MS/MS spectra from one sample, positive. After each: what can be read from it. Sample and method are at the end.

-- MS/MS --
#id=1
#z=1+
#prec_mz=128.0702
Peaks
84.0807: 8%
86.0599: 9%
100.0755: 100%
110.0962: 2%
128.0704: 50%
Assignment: Ion formula C6H10NO2+; adduct and structure open. (p = 1.00). RT 8.6 min.
Fragment ions: m/z 128.0704 C6H10NO2+ precursor | m/z 100.0755 C5H10NO+ loss of CO | m/z 86.0599 C4H8NO+ loss of C2H2O | m/z 84.0807 C5H10N+ loss of CO2

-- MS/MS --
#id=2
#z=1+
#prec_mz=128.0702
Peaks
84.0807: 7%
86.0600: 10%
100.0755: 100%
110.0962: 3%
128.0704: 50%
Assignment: Ion formula C6H10NO2+; adduct and structure open. (p = 1.00). RT 8.7 min.
Fragment ions: m/z 128.0704 C6H10NO2+ precursor | m/z 100.0755 C5H10NO+ loss of CO | m/z 86.0600 C4H8NO+ loss of C2H2O | m/z 84.0807 C5H10N+ loss of CO2

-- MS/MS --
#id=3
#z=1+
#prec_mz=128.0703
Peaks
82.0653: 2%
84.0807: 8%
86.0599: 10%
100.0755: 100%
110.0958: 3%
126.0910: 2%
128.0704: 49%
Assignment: Ion formula C6H10NO2+; adduct and structure open. (p = 1.00). RT 8.2 min.
Fragment ions: m/z 128.0704 C6H10NO2+ precursor | m/z 100.0755 C5H10NO+ loss of CO | m/z 86.0599 C4H8NO+ loss of C2H2O | m/z 84.0807 C5H10N+ loss of CO2

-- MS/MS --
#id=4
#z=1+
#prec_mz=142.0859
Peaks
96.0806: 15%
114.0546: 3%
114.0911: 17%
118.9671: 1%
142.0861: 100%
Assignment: Ion formula C7H12NO2+; adduct and structure open. Likely class: Carboxylic acids and derivatives. (p = 1.00). RT 8.6 min.
Fragment ions: m/z 142.0861 C7H12NO2+ precursor | m/z 114.0911 C6H12NO+ loss of CO | m/z 114.0546 C5H8NO2+ loss of C2H4 | m/z 96.0806 C6H10N+ loss of CH2O2

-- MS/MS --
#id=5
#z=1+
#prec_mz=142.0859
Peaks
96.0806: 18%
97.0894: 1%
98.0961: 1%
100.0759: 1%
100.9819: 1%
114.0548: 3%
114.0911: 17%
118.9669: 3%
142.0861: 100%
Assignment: Ion formula C7H12NO2+; adduct and structure open. Likely class: Carboxylic acids and derivatives. (p = 1.00). RT 7.7 min.
Fragment ions: m/z 142.0861 C7H12NO2+ precursor | m/z 114.0911 C6H12NO+ loss of CO | m/z 114.0548 C5H8NO2+ loss of C2H4 | m/z 96.0806 C6H10N+ loss of CH2O2

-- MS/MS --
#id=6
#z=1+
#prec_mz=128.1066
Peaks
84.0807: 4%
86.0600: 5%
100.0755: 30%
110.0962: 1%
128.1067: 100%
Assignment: Ion formula C7H14NO+; adduct and structure open. (p = 1.00). RT 7.7 min.
Fragment ions: m/z 128.1067 C7H14NO+ precursor | m/z 110.0962 C7H12N+ loss of H2O | m/z 100.0755 C5H10NO+ loss of C2H4 | m/z 86.0600 C4H8NO+ loss of C3H6 | m/z 84.0807 C5H10N+ loss of C2H4O

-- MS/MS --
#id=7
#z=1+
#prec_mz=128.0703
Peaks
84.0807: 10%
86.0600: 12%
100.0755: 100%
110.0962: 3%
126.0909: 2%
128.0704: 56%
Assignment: Ion formula C6H10NO2+; adduct and structure open. (p = 1.00). RT 8.0 min.
Fragment ions: m/z 128.0704 C6H10NO2+ precursor | m/z 100.0755 C5H10NO+ loss of CO | m/z 86.0600 C4H8NO+ loss of C2H2O | m/z 84.0807 C5H10N+ loss of CO2

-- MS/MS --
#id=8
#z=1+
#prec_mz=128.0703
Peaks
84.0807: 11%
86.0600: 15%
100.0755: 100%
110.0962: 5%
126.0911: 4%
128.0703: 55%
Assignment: Ion formula C6H10NO2+; adduct and structure open. (p = 1.00). RT 7.8 min.
Fragment ions: m/z 128.0703 C6H10NO2+ precursor | m/z 100.0755 C5H10NO+ loss of CO | m/z 86.0600 C4H8NO+ loss of C2H2O | m/z 84.0807 C5H10N+ loss of CO2

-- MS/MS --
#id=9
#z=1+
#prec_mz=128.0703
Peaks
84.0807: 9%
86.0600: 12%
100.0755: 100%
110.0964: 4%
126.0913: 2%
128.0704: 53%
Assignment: Ion formula C6H10NO2+; adduct and structure open. (p = 1.00). RT 8.1 min.
Fragment ions: m/z 128.0704 C6H10NO2+ precursor | m/z 100.0755 C5H10NO+ loss of CO | m/z 86.0600 C4H8NO+ loss of C2H2O | m/z 84.0807 C5H10N+ loss of CO2

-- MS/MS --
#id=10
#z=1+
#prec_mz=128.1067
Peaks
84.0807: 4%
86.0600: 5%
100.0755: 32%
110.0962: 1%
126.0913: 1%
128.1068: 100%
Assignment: Ion formula C7H14NO+; adduct and structure open. (p = 1.00). RT 7.8 min.
Fragment ions: m/z 128.1068 C7H14NO+ precursor | m/z 110.0962 C7H12N+ loss of H2O | m/z 100.0755 C5H10NO+ loss of C2H4 | m/z 86.0600 C4H8NO+ loss of C3H6 | m/z 84.0807 C5H10N+ loss of C2H4O

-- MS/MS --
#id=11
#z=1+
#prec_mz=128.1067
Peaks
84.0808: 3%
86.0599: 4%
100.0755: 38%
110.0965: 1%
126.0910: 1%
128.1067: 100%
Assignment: Ion formula C7H14NO+; adduct and structure open. (p = 1.00). RT 8.2 min.
Fragment ions: m/z 128.1067 C7H14NO+ precursor | m/z 100.0755 C5H10NO+ loss of C2H4 | m/z 86.0599 C4H8NO+ loss of C3H6 | m/z 84.0808 C5H10N+ loss of C2H4O

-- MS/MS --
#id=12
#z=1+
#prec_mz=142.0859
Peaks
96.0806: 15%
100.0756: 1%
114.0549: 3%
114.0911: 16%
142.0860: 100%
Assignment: Ion formula C7H12NO2+; adduct and structure open. Likely class: Carboxylic acids and derivatives. (p = 1.00). RT 8.3 min.
Fragment ions: m/z 142.0860 C7H12NO2+ precursor | m/z 114.0911 C6H12NO+ loss of CO | m/z 114.0549 C5H8NO2+ loss of C2H4 | m/z 100.0756 C5H10NO+ loss of C2H2O | m/z 96.0806 C6H10N+ loss of CH2O2

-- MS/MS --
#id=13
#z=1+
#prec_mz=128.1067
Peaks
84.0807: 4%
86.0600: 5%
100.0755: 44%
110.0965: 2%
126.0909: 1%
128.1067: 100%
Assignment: Ion formula C7H14NO+; adduct and structure open. (p = 1.00). RT 8.0 min.
Fragment ions: m/z 128.1067 C7H14NO+ precursor | m/z 100.0755 C5H10NO+ loss of C2H4 | m/z 86.0600 C4H8NO+ loss of C3H6 | m/z 84.0807 C5H10N+ loss of C2H4O

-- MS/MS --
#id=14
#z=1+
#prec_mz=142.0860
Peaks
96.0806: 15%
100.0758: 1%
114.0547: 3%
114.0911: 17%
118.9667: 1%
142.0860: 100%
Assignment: Ion formula C7H12NO2+; adduct and structure open. Likely class: Carboxylic acids and derivatives. (p = 1.00). RT 8.2 min.
Fragment ions: m/z 142.0860 C7H12NO2+ precursor | m/z 114.0911 C6H12NO+ loss of CO | m/z 114.0547 C5H8NO2+ loss of C2H4 | m/z 100.0758 C5H10NO+ loss of C2H2O | m/z 96.0806 C6H10N+ loss of CH2O2

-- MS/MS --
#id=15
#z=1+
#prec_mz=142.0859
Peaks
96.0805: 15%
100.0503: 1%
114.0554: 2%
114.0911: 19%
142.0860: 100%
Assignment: Ion formula C7H12NO2+; adduct and structure open. Likely class: Carboxylic acids and derivatives. (p = 1.00). RT 8.4 min.
Fragment ions: m/z 142.0860 C7H12NO2+ precursor | m/z 114.0911 C6H12NO+ loss of CO | m/z 114.0554 C5H8NO2+ loss of C2H4 | m/z 96.0805 C6H10N+ loss of CH2O2

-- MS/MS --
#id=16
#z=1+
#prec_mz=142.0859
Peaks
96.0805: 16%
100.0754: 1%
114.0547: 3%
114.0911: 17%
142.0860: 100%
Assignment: Ion formula C7H12NO2+; adduct and structure open. Likely class: Carboxylic acids and derivatives. (p = 1.00). RT 8.5 min.
Fragment ions: m/z 142.0860 C7H12NO2+ precursor | m/z 114.0911 C6H12NO+ loss of CO | m/z 114.0547 C5H8NO2+ loss of C2H4 | m/z 96.0805 C6H10N+ loss of CH2O2

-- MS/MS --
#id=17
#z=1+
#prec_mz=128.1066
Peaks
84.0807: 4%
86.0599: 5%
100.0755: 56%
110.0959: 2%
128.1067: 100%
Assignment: Ion formula C7H14NO+; adduct and structure open. (p = 1.00). RT 8.7 min.
Fragment ions: m/z 128.1067 C7H14NO+ precursor | m/z 100.0755 C5H10NO+ loss of C2H4 | m/z 86.0599 C4H8NO+ loss of C3H6 | m/z 84.0807 C5H10N+ loss of C2H4O

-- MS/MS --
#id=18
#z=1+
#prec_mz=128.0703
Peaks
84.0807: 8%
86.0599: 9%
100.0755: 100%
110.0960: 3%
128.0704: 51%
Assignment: Ion formula C6H10NO2+; adduct and structure open. (p = 1.00). RT 8.8 min.
Fragment ions: m/z 128.0704 C6H10NO2+ precursor | m/z 100.0755 C5H10NO+ loss of CO | m/z 86.0599 C4H8NO+ loss of C2H2O | m/z 84.0807 C5H10N+ loss of CO2

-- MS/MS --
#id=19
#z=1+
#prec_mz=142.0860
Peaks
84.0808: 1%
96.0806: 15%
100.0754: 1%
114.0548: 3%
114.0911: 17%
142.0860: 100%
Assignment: Ion formula C7H12NO2+; adduct and structure open. Likely class: Carboxylic acids and derivatives. (p = 1.00). RT 8.8 min.
Fragment ions: m/z 142.0860 C7H12NO2+ precursor | m/z 114.0911 C6H12NO+ loss of CO | m/z 114.0548 C5H8NO2+ loss of C2H4 | m/z 100.0754 C5H10NO+ loss of C2H2O | m/z 96.0806 C6H10N+ loss of CH2O2

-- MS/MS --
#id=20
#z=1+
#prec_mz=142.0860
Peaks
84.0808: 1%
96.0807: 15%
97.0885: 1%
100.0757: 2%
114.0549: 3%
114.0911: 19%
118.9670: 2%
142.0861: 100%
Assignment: Ion formula C7H12NO2+; adduct and structure open. Likely class: Carboxylic acids and derivatives. (p = 1.00). RT 7.9 min.
Fragment ions: m/z 142.0861 C7H12NO2+ precursor | m/z 114.0911 C6H12NO+ loss of CO | m/z 114.0549 C5H8NO2+ loss of C2H4 | m/z 100.0757 C5H10NO+ loss of C2H2O | m/z 96.0807 C6H10N+ loss of CH2O2 | m/z 84.0808 C5H10N+ loss of C2H2O2

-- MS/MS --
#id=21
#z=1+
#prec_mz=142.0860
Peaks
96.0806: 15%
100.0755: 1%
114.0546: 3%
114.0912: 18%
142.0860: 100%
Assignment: Ion formula C7H12NO2+; adduct and structure open. Likely class: Carboxylic acids and derivatives. (p = 1.00). RT 8.7 min.
Fragment ions: m/z 142.0860 C7H12NO2+ precursor | m/z 114.0912 C6H12NO+ loss of CO | m/z 114.0546 C5H8NO2+ loss of C2H4 | m/z 100.0755 C5H10NO+ loss of C2H2O | m/z 96.0806 C6H10N+ loss of CH2O2

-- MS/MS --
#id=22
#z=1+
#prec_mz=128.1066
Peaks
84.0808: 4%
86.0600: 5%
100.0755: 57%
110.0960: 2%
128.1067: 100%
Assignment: Ion formula C7H14NO+; adduct and structure open. (p = 1.00). RT 8.5 min.
Fragment ions: m/z 128.1067 C7H14NO+ precursor | m/z 100.0755 C5H10NO+ loss of C2H4 | m/z 86.0600 C4H8NO+ loss of C3H6 | m/z 84.0808 C5H10N+ loss of C2H4O

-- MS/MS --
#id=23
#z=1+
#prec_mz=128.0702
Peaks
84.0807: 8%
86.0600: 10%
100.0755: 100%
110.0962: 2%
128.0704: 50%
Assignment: Ion formula C6H10NO2+; adduct and structure open. (p = 1.00). RT 8.5 min.
Fragment ions: m/z 128.0704 C6H10NO2+ precursor | m/z 100.0755 C5H10NO+ loss of CO | m/z 86.0600 C4H8NO+ loss of C2H2O | m/z 84.0807 C5H10N+ loss of CO2

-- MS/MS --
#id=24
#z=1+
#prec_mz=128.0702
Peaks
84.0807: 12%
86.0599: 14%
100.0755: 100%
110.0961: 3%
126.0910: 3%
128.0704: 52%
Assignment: Ion formula C6H10NO2+; adduct and structure open. (p = 1.00). RT 7.9 min.
Fragment ions: m/z 128.0704 C6H10NO2+ precursor | m/z 100.0755 C5H10NO+ loss of CO | m/z 86.0599 C4H8NO+ loss of C2H2O | m/z 84.0807 C5H10N+ loss of CO2

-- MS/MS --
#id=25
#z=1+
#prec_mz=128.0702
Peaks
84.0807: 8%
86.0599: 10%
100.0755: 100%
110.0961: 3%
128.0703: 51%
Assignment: Ion formula C6H10NO2+; adduct and structure open. (p = 1.00). RT 8.3 min.
Fragment ions: m/z 128.0703 C6H10NO2+ precursor | m/z 100.0755 C5H10NO+ loss of CO | m/z 86.0599 C4H8NO+ loss of C2H2O | m/z 84.0807 C5H10N+ loss of CO2

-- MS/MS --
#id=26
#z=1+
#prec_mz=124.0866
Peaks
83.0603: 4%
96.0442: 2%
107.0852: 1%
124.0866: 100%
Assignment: Ion formula C6H10N3+; adduct and structure open. (p = 0.99). RT 7.8 min.
Fragment ions: m/z 124.0866 C6H10N3+ precursor | m/z 83.0603 C4H7N2+ loss of C2H3N

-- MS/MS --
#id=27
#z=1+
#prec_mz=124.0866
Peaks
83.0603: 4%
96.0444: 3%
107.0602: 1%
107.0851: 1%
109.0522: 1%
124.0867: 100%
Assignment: Ion formula C6H10N3+; adduct and structure open. (p = 1.00). RT 8.3 min.
Fragment ions: m/z 124.0867 C6H10N3+ precursor | m/z 107.0602 C6H7N2+ loss of NH3 | m/z 83.0603 C4H7N2+ loss of C2H3N

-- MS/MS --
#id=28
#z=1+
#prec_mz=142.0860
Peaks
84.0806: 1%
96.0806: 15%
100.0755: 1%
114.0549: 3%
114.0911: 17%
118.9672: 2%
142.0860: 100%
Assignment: Ion formula C7H12NO2+; adduct and structure open. Likely class: Carboxylic acids and derivatives. (p = 1.00). RT 8.0 min.
Fragment ions: m/z 142.0860 C7H12NO2+ precursor | m/z 114.0911 C6H12NO+ loss of CO | m/z 114.0549 C5H8NO2+ loss of C2H4 | m/z 100.0755 C5H10NO+ loss of C2H2O | m/z 96.0806 C6H10N+ loss of CH2O2

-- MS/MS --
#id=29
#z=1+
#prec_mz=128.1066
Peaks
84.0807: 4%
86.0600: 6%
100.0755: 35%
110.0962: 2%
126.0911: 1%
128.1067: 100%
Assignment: Ion formula C7H14NO+; adduct and structure open. (p = 1.00). RT 7.9 min.
Fragment ions: m/z 128.1067 C7H14NO+ precursor | m/z 110.0962 C7H12N+ loss of H2O | m/z 100.0755 C5H10NO+ loss of C2H4 | m/z 86.0600 C4H8NO+ loss of C3H6 | m/z 84.0807 C5H10N+ loss of C2H4O

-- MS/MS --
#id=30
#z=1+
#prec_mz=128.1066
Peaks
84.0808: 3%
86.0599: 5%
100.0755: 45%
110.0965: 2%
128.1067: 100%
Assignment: Ion formula C7H14NO+; adduct and structure open. (p = 1.00). RT 8.1 min.
Fragment ions: m/z 128.1067 C7H14NO+ precursor | m/z 100.0755 C5H10NO+ loss of C2H4 | m/z 86.0599 C4H8NO+ loss of C3H6 | m/z 84.0808 C5H10N+ loss of C2H4O

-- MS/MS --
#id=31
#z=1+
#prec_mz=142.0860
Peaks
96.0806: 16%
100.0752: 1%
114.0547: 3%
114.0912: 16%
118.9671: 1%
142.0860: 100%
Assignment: Ion formula C7H12NO2+; adduct and structure open. Likely class: Carboxylic acids and derivatives. (p = 1.00). RT 8.1 min.
Fragment ions: m/z 142.0860 C7H12NO2+ precursor | m/z 114.0912 C6H12NO+ loss of CO | m/z 114.0547 C5H8NO2+ loss of C2H4 | m/z 100.0752 C5H10NO+ loss of C2H2O | m/z 96.0806 C6H10N+ loss of CH2O2

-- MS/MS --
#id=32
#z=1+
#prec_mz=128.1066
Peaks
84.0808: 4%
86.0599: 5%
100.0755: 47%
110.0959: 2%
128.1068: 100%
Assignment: Ion formula C7H14NO+; adduct and structure open. (p = 1.00). RT 8.3 min.
Fragment ions: m/z 128.1068 C7H14NO+ precursor | m/z 100.0755 C5H10NO+ loss of C2H4 | m/z 86.0599 C4H8NO+ loss of C3H6 | m/z 84.0808 C5H10N+ loss of C2H4O

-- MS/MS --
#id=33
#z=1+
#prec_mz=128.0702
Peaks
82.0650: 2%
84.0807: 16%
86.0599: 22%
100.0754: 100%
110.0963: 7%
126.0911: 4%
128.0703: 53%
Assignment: Ion formula C6H10NO2+; adduct and structure open. (p = 1.00). RT 7.7 min.
Fragment ions: m/z 128.0703 C6H10NO2+ precursor | m/z 100.0754 C5H10NO+ loss of CO | m/z 86.0599 C4H8NO+ loss of C2H2O | m/z 84.0807 C5H10N+ loss of CO2

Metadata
Instrument: Q Exactive
Extract: methanol-water (1:1)
Run type: standard
Method: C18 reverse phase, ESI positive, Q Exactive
Material: coffee stain extract
Study: phase2 1000 teeth
